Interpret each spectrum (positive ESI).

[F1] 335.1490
109.0645,360 C7H9O+; 119.0852,352 C9H11+; 147.0801,369 C10H11O+; 157.1009,375 C12H13+; 159.0802,408 C11H11O+; 161.0958,581 C11H13O+; 171.1164,388 C13H15+; 173.0959,437 C12H13O+; 175.0750,385 C11H11O2+; 175.1114,405 C12H15O+; 185.0957,383 C13H13O+; 187.1114,493 C13H15O+; 189.0907,562 C12H13O2+; 199.1115,361 C14H15O+; 201.0907,372 C13H13O2+; 203.0700,369 C12H11O3+; 203.1063,617 C13H15O2+; 213.0906,589 C14H13O2+; 213.1271,380 C15H17O+; 217.0855,593 C13H13O3+; 217.1221,433 C14H17O2+; 227.1062,409 C15H15O2+; 229.1219,426 C15H17O2+; 231.1013,921 C14H15O3+; 231.1379,384 C15H19O2+; 241.1219,382 C16H17O2+; 245.1168,727 C15H17O3+; 259.0961,740 C15H15O4+; 273.1118,658 C16H17O4+; 273.1483,572 C17H21O3+; 277.1065,714 C15H17O5+; 291.1222,999 C16H19O5+; 301.1068,427 C17H17O5+; 301.1433,471; 319.1173,966 C17H19O6+; 319.1541,657
What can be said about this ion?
Ion formula C18H23O6+; adduct and structure open. (p = 0.96). RT 4.9 min.

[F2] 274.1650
95.0854,42 C7H11+; 101.0596,631 C5H9O2+; 107.0854,68 C8H11+; 109.0647,173 C7H9O+; 109.1011,41 C8H13+; 111.0439,566 C6H7O2+; 111.0803,636 C7H11O+; 113.0595,922 C6H9O2+; 119.0854,52 C9H11+; 123.1167,113 C9H15+; 133.1011,40 C10H13+; 135.0804,44 C9H11O+; 147.1167,213 C11H15+; 151.1116,293 C10H15O+; 165.1273,90 C11H17O+; 169.1222,124 C10H17O2+; 175.1116,348 C12H15O+; 183.1015,61 C10H15O3+; 183.1377,92 C11H19O2+; 193.1222,923 C12H17O2+; 203.1065,192 C13H15O2+; 211.1327,470 C12H19O3+; 221.1171,643 C13H17O3+; 239.1276,999 C13H19O4+; 257.1382,249 C13H21O5+; 274.1644,77 precursor
What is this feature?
Ion formula C13H24NO5+; adduct and structure open. (p = 1.00). RT 4.9 min.

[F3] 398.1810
203.1061,86 C13H15O2+; 229.1217,111 C15H17O2+; 231.1012,92 C14H15O3+; 243.1009,92; 243.1375,86 C16H19O2+; 257.1167,88 C16H17O3+; 259.1323,101 C16H19O3+; 261.1120,107 C15H17O4+; 271.1324,131 C17H19O3+; 275.1270,131 C16H19O4+; 285.1121,117 C17H17O4+; 289.1427,155 C17H21O4+; 299.1274,140 C18H19O4+; 299.1626,82; 303.1224,140 C17H19O5+; 317.1015,88 C17H17O6+; 317.1379,492 C18H21O5+; 317.1742,99; 321.1325,85 C17H21O6+; 327.1219,102 C19H19O5+; 331.1171,116 C18H19O6+; 335.1124,127 C17H19O7+; 335.1484,380 C18H23O6+; 345.1330,369 C19H21O6+; 345.1696,123; 349.1280,92 C18H21O7+; 363.1066,239; 363.1433,999 C19H23O7+; 363.1796,180; 366.1180,85; 366.1541,97 C18H24NO7+; 380.1360,99; 380.1694,135 C19H26NO7+; 381.1176,169; 381.1539,689 C19H25O8+; 398.1796,434 precursor
Identity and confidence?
Likely formula C19H24O8 ([M+NH4]+, ion C19H28NO8+). (p = 0.95). RT 4.9 min.

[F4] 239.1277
79.0540,167 C6H7+; 81.0696,207 C6H9+; 91.0540,215 C7H7+; 93.0697,189 C7H9+; 95.0489,294 C6H7O+; 97.0645,170 C6H9O+; 101.0595,278 C5H9O2+; 105.0697,289 C8H9+; 107.0854,204 C8H11+; 109.0646,351 C7H9O+; 111.0438,457 C6H7O2+; 111.0802,193 C7H11O+; 113.0594,330 C6H9O2+; 119.0853,363 C9H11+; 123.0438,237 C7H7O2+; 123.0802,210 C8H11O+; 125.0595,601 C7H9O2+; 133.0646,164 C9H9O+; 133.1009,414 C10H13+; 135.0802,188 C9H11O+; 137.0595,160 C8H9O2+; 137.0958,163 C9H13O+; 147.0802,180 C10H11O+; 147.1166,242 C11H15+; 151.1115,316 C10H15O+; 157.1010,234 C12H13+; 161.0959,446 C11H13O+; 175.1114,683 C12H15O+; 179.0699,239 C10H11O3+; 179.1063,535 C11H15O2+; 193.0856,169 C11H13O3+; 193.1219,481 C12H17O2+; 203.1063,667 C13H15O2+; 211.1114,170; 221.1169,999 C13H17O3+; 239.1274,714 precursor
What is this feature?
Ion formula C13H19O4+; adduct and structure open. (p = 1.00). RT 4.9 min.

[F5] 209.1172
57.0334,126 C3H5O+; 67.0541,122 C5H7+; 71.0489,286 C4H7O+; 79.0540,170 C6H7+; 81.0696,129 C6H9+; 91.0540,198 C7H7+; 93.0697,288 C7H9+; 95.0489,250 C6H7O+; 97.0645,111 C6H9O+; 99.0438,999 C5H7O2+; 105.0697,150 C8H9+; 107.0854,245 C8H11+; 109.0646,520 C7H9O+; 111.0438,94 C6H7O2+; 113.0595,244 C6H9O2+; 117.0696,98 C9H9+; 119.0853,114 C9H11+; 121.0646,177 C8H9O+; 121.1009,256 C9H13+; 123.0802,96 C8H11O+; 125.0595,116 C7H9O2+; 127.1227,107; 131.0853,199 C10H11+; 135.0802,303 C9H11O+; 135.1166,89 C10H15+; 145.1009,326 C11H13+; 149.0595,179 C9H9O2+; 149.0959,427 C10H13O+; 163.0752,140 C10H11O2+; 163.1115,470 C11H15O+; 166.0775,90; 173.0958,345 C12H13O+; 179.0853,105; 191.1063,877 C12H15O2+; 194.1088,99; 209.1169,722 precursor
Annotation?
Ion formula C12H17O3+; adduct and structure open. May be an in-source fragment. (p = 1.00). RT 5.0 min.

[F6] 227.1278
57.0334,275 C3H5O+; 67.0541,99 C5H7+; 71.0489,64 C4H7O+; 79.0540,52 C6H7+; 85.0645,178 C5H9O+; 91.0540,476 C7H7+; 93.0697,98 C7H9+; 95.0489,259 C6H7O+; 97.0646,67 C6H9O+; 99.0438,134 C5H7O2+; 105.0697,80 C8H9+; 107.0853,95 C8H11+; 109.0646,426 C7H9O+; 113.0595,999 C6H9O2+; 117.0697,54 C9H9+; 119.0853,50 C9H11+; 121.0646,50 C8H9O+; 121.1010,135 C9H13+; 123.0439,67 C7H7O2+; 123.0803,288 C8H11O+; 135.0803,165 C9H11O+; 143.0853,58 C11H11+; 145.1010,234 C11H13+; 149.0960,164 C10H13O+; 155.0855,50 C12H11+; 163.1116,292 C11H15O+; 167.0702,56 C9H11O3+; 169.0858,77 C9H13O3+; 173.0960,76 C12H13O+; 181.1010,57; 181.1221,49 C11H17O2+; 185.0960,52; 191.1065,439 C12H15O2+; 199.1118,83; 209.1171,235 C12H17O3+; 227.1277,105 precursor
What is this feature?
Likely formula C12H18O4 ([M+H]+, ion C12H19O4+). (p = 0.93). RT 5.0 min.

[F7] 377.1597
157.1010,156 C12H13+; 159.0803,122 C11H11O+; 161.0960,127 C11H13O+; 173.0957,135 C12H13O+; 199.1114,123 C14H15O+; 201.0908,129 C13H13O2+; 211.1115,148 C15H15O+; 215.1066,160 C14H15O2+; 225.0908,140 C15H13O2+; 225.1270,158 C16H17O+; 227.1063,137 C15H15O2+; 229.0856,139 C14H13O3+; 229.1219,160 C15H17O2+; 239.1066,155 C16H15O2+; 243.1011,147 C15H15O3+; 243.1377,155 C16H19O2+; 253.1223,167 C17H17O2+; 257.1169,178 C16H17O3+; 267.1376,128 C18H19O2+; 271.0963,159 C16H15O4+; 271.1326,261 C17H19O3+; 285.1120,189 C17H17O4+; 285.1484,218 C18H21O3+; 295.1330,126 C19H19O3+; 299.0915,140 C17H15O5+; 299.1277,253 C18H19O4+; 303.1227,188 C17H19O5+; 313.1068,157 C18H17O5+; 313.1431,303 C19H21O4+; 317.1383,225 C18H21O5+; 331.1174,206 C18H19O6+; 331.1540,291 C19H23O5+; 341.1382,238 C20H21O5+; 359.1120,248; 359.1492,554 C20H23O6+; 377.1602,999 precursor
Annotation?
Ion formula C20H25O7+; adduct and structure open. (p = 1.00). RT 5.0 min.

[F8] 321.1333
109.0645,214 C7H9O+; 119.0852,208 C9H11+; 135.0802,205 C9H11O+; 145.1008,258 C11H13+; 147.0802,218 C10H11O+; 157.1010,242 C12H13+; 159.0802,265 C11H11O+; 159.1166,281 C12H15+; 161.0957,223 C11H13O+; 171.1166,233 C13H15+; 173.0957,419 C12H13O+; 187.0750,250 C12H11O2+; 187.1113,369 C13H15O+; 189.0907,210 C12H13O2+; 197.0957,205 C14H13O+; 201.0907,432 C13H13O2+; 201.1270,260 C14H17O+; 215.0699,194 C13H11O3+; 215.1064,522 C14H15O2+; 219.1011,200 C13H15O3+; 229.0855,265 C14H13O3+; 229.1219,394 C15H17O2+; 233.1169,311 C14H17O3+; 243.1012,370 C15H15O3+; 247.0959,223 C14H15O4+; 247.1325,236 C15H19O3+; 257.1169,396 C16H17O3+; 261.0752,197 C14H13O5+; 261.1118,496 C15H17O4+; 261.1483,194; 275.0906,196 C15H15O5+; 275.1273,624 C16H19O4+; 289.0817,297; 303.1225,504 C17H19O5+; 303.1590,354; 321.1327,999 precursor
Which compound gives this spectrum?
Ion formula C17H21O6+; adduct and structure open. (p = 1.00). RT 5.0 min.

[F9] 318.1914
59.0491,61 C3H7O+; 96.0806,41 C6H10N+; 101.0595,457 C5H9O2+; 114.0912,999 C6H12NO+; 200.1279,152 C10H18NO3+; 232.1541,44 C11H22NO4+; 300.1801,144 C15H26NO5+; 318.1900,46 precursor
What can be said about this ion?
Likely formula C15H27NO6 ([M+H]+, ion C15H28NO6+). Likely class: Fatty Acyls. (p = 0.99). RT 5.0 min.

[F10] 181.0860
55.0177,299 C3H3O+; 55.0541,139 C4H7+; 67.0540,219 C5H7+; 69.0332,79 C4H5O+; 79.0539,469 C6H7+; 81.0696,133 C6H9+; 83.0488,118 C5H7O+; 91.0539,341 C7H7+; 93.0696,808 C7H9+; 95.0489,209 C6H7O+; 95.0852,83 C7H11+; 97.0645,90 C6H9O+; 105.0697,95 C8H9+; 107.0489,196 C7H7O+; 107.0853,492 C8H11+; 109.0645,89 C7H9O+; 109.1009,81 C8H13+; 111.0438,294 C6H7O2+; 111.0802,188 C7H11O+; 116.9716,95; 117.0696,223 C9H9+; 121.0645,555 C8H9O+; 121.1009,385; 123.0802,105 C8H11O+; 125.0595,178 C7H9O2+; 135.0802,999 C9H11O+; 135.1166,111; 139.0751,414 C8H11O2+; 149.0594,133 C9H9O2+; 153.0697,74; 153.0909,825 C9H13O2+; 163.0752,272 C10H11O2+; 163.1115,132; 165.0697,158; 166.0775,178; 181.0857,851 precursor
Which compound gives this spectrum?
Ion formula C10H13O3+; adduct and structure open. (p = 1.00). RT 5.0 min.

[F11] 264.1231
160.0755,53 C10H10NO+; 186.0911,130 C12H12NO+; 204.1017,999 C12H14NO2+; 232.0966,61 C13H14NO3+; 264.1229,454 precursor
Which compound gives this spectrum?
Ion formula C14H18NO4+; adduct and structure open. (p = 1.00). RT 5.0 min.

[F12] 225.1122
55.0542,87 C4H7+; 71.0490,288 C4H7O+; 83.0489,95 C5H7O+; 91.0541,89 C7H7+; 93.0697,182 C7H9+; 95.0490,170 C6H7O+; 95.0853,203 C7H11+; 99.0439,955 C5H7O2+; 105.0697,122 C8H9+; 107.0854,333 C8H11+; 109.0647,220 C7H9O+; 111.0803,112 C7H11O+; 119.0854,130 C9H11+; 121.1010,117 C9H13+; 123.0439,358 C7H7O2+; 123.0803,304 C8H11O+; 123.1167,107 C9H15+; 133.1010,92 C10H13+; 137.0960,132 C9H13O+; 139.0753,124 C8H11O2+; 147.0804,91 C10H11O+; 149.0959,122 C10H13O+; 151.0753,96 C9H11O2+; 155.1066,154 C9H15O2+; 161.0960,244 C11H13O+; 165.0910,151 C10H13O2+; 165.1273,100; 167.1065,173 C10H15O2+; 169.1010,100; 179.1065,362 C11H15O2+; 183.1378,260; 197.0960,114; 197.1171,90 C11H17O3+; 207.1015,301 C12H15O3+; 207.1378,175; 225.1119,999 precursor
Identity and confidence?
Ion formula C12H17O4+; adduct and structure open. (p = 0.99). RT 5.1 min.

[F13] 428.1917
104.1069,92; 227.1064,95 C15H15O2+; 241.1220,92; 245.1168,135 C15H17O3+; 269.1170,103 C17H17O3+; 283.1332,97 C18H19O3+; 287.1277,144 C17H19O4+; 301.1071,107 C17H17O5+; 301.1433,148 C18H21O4+; 305.1385,164 C17H21O5+; 315.1223,204 C18H19O5+; 319.1177,115 C17H19O6+; 319.1534,124 C18H23O5+; 329.1379,237 C19H21O5+; 329.1748,91; 333.0967,109 C17H17O7+; 333.1328,290 C18H21O6+; 337.1277,92 C17H21O7+; 343.1174,114 C19H19O6+; 347.1118,181 C18H19O7+; 347.1488,395 C19H23O6+; 351.1437,263 C18H23O7+; 357.1329,177 C20H21O6+; 361.1280,157 C19H21O7+; 365.1228,273 C18H21O8+; 365.1595,367 C19H25O7+; 375.1074,114; 375.1435,510 C20H23O7+; 375.1798,150; 379.1023,108; 379.1388,206 C19H23O8+; 393.1181,375; 393.1543,999 C20H25O8+; 393.1895,208; 411.1288,289; 411.1649,596 C20H27O9+
What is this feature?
Ion formula C20H30NO9+; adduct and structure open. (p = 1.00). RT 5.1 min.

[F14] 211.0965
55.0178,241 C3H3O+; 67.0541,76 C5H7+; 79.0540,184 C6H7+; 81.0697,55 C6H9+; 83.0489,144 C5H7O+; 91.0541,149 C7H7+; 93.0697,53 C7H9+; 95.0490,201 C6H7O+; 95.0854,105 C7H11+; 105.0697,204 C8H9+; 107.0490,79 C7H7O+; 109.0283,118 C6H5O2+; 109.0647,193 C7H9O+; 111.0439,196 C6H7O2+; 119.0854,185 C9H11+; 123.0439,55 C7H7O2+; 123.0803,371 C8H11O+; 129.0698,98 C10H9+; 133.0647,152 C9H9O+; 137.0596,42 C8H9O2+; 137.0960,148 C9H13O+; 147.0803,383 C10H11O+; 151.0753,997 C9H11O2+; 155.0855,50; 165.0909,999 C10H13O2+; 169.0858,343 C9H13O3+; 169.1010,47; 175.0752,122 C11H11O2+; 179.0700,49 C10H11O3+; 183.1013,70 C10H15O3+; 183.1166,51; 193.0858,687 C11H13O3+; 211.0964,321 precursor
What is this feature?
Ion formula C11H15O4+; adduct and structure open. (p = 1.00). RT 5.1 min.

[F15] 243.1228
55.0178,120 C3H3O+; 71.0489,106 C4H7O+; 79.0540,99 C6H7+; 81.0697,70 C6H9+; 83.0489,85 C5H7O+; 91.0540,93 C7H7+; 95.0489,130 C6H7O+; 105.0697,133 C8H9+; 109.0646,102 C7H9O+; 111.0439,145 C6H7O2+; 119.0853,160 C9H11+; 123.0802,207 C8H11O+; 129.0697,67 C10H9+; 133.0646,76 C9H9O+; 137.0958,140 C9H13O+; 143.0853,74 C11H11+; 147.0802,458 C10H11O+; 151.0751,486 C9H11O2+; 155.0852,114; 165.0908,999 C10H13O2+; 169.0856,421 C9H13O3+; 169.1008,147; 173.0958,80; 175.0750,102 C11H11O2+; 183.0800,90; 183.1013,246 C10H15O3+; 183.1164,176; 187.1113,66; 193.0856,557 C11H13O3+; 197.0957,125; 197.1321,168; 201.0906,70; 211.0961,441 C11H15O4+; 215.1063,119; 225.0906,71; 225.1271,63
Which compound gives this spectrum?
Likely formula C12H18O5 ([M+H]+, ion C12H19O5+). (p = 0.94). RT 5.1 min.

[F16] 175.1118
55.0177,53 C3H3O+; 55.0541,67 C4H7+; 69.0332,32 C4H5O+; 69.0696,32 C5H9+; 79.0539,95 C6H7+; 91.0540,539 C7H7+; 93.0696,55 C7H9+; 95.0488,35 C6H7O+; 103.0540,64 C8H7+; 105.0697,454 C8H9+; 107.0489,41 C7H7O+; 107.0853,49 C8H11+; 115.0540,77 C9H7+; 117.0696,283 C9H9+; 119.0489,51 C8H7O+; 119.0853,611 C9H11+; 121.0645,33 C8H9O+; 121.1009,46 C9H13+; 128.0619,67 C10H8+•; 129.0697,218 C10H9+; 131.0854,116 C10H11+; 132.0568,38; 132.0932,140 C10H12+•; 133.0646,158 C9H9O+; 133.1010,137 C10H13+; 142.0775,102 C11H10+•; 145.0647,73 C10H9O+; 145.1010,37 C11H13+; 147.0439,35; 147.0803,413 C10H11O+; 147.1167,619 C11H15+; 157.0647,52; 157.1011,128 C12H13+; 160.0517,33; 160.0882,132 C11H12O+•; 175.1116,999 precursor
Best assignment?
Ion formula C12H15O+; adduct and structure open. (p = 1.00). RT 5.1 min.

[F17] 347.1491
119.0852,160 C9H11+; 135.0801,127 C9H11O+; 145.1008,126 C11H13+; 171.1165,128 C13H15+; 173.0958,151 C12H13O+; 185.0960,146 C13H13O+; 185.1321,128 C14H17+; 189.0906,136 C12H13O2+; 195.1164,126 C15H15+; 197.0959,150 C14H13O+; 199.0750,126 C13H11O2+; 199.1115,186 C14H15O+; 201.0907,131 C13H13O2+; 213.0907,221 C14H13O2+; 213.1272,166 C15H17O+; 215.1061,145 C14H15O2+; 223.1116,128 C16H15O+; 227.1062,255 C15H15O2+; 231.1011,133 C14H15O3+; 241.0854,163 C15H13O3+; 241.1218,246 C16H17O2+; 255.1013,202 C16H15O3+; 255.1377,280 C17H19O2+; 257.1533,136 C17H21O2+; 259.1326,190 C16H19O3+; 269.1169,215 C17H17O3+; 273.1117,209 C16H17O4+; 283.0959,146 C17H15O4+; 283.1326,310 C18H19O3+; 287.1275,310 C17H19O4+; 301.1067,208 C17H17O5+; 301.1431,409 C18H21O4+; 311.1280,157 C19H19O4+; 329.1382,497 C19H21O5+; 329.1746,161; 347.1491,999 precursor
What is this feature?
Ion formula C19H23O6+; adduct and structure open. (p = 1.00). RT 5.1 min.

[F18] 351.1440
107.0853,202 C8H11+; 109.0646,213 C7H9O+; 145.1009,239 C11H13+; 157.1011,228 C12H13+; 159.0803,203 C11H11O+; 159.1167,215 C12H15+; 173.0958,230 C12H13O+; 175.1115,201 C12H15O+; 185.0959,246 C13H13O+; 187.1116,227 C13H15O+; 189.0909,255 C12H13O2+; 199.1116,315 C14H15O+; 201.0909,199 C13H13O2+; 203.1065,322 C13H15O2+; 213.0908,244 C14H13O2+; 213.1272,187 C15H17O+; 217.0857,275 C13H13O3+; 217.1222,274 C14H17O2+; 227.1064,313 C15H15O2+; 229.1221,194 C15H17O2+; 231.1013,344 C14H15O3+; 231.1376,186 C15H19O2+; 241.1220,250 C16H17O2+; 245.1170,453 C15H17O3+; 255.1014,213 C16H15O3+; 259.0963,260 C15H15O4+; 259.1327,358 C16H19O3+; 273.1119,460 C16H17O4+; 279.9460,239; 287.1275,505 C17H19O4+; 291.1225,404 C16H19O5+; 305.1380,484 C17H21O5+; 315.1226,287 C18H19O5+; 333.1331,540 C18H21O6+; 333.1700,210; 351.1434,999 precursor
Best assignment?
Ion formula C18H23O7+; adduct and structure open. (p = 1.00). RT 5.1 min.

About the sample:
Mass spectrometer: Orbitrap Fusion Lumos
Method: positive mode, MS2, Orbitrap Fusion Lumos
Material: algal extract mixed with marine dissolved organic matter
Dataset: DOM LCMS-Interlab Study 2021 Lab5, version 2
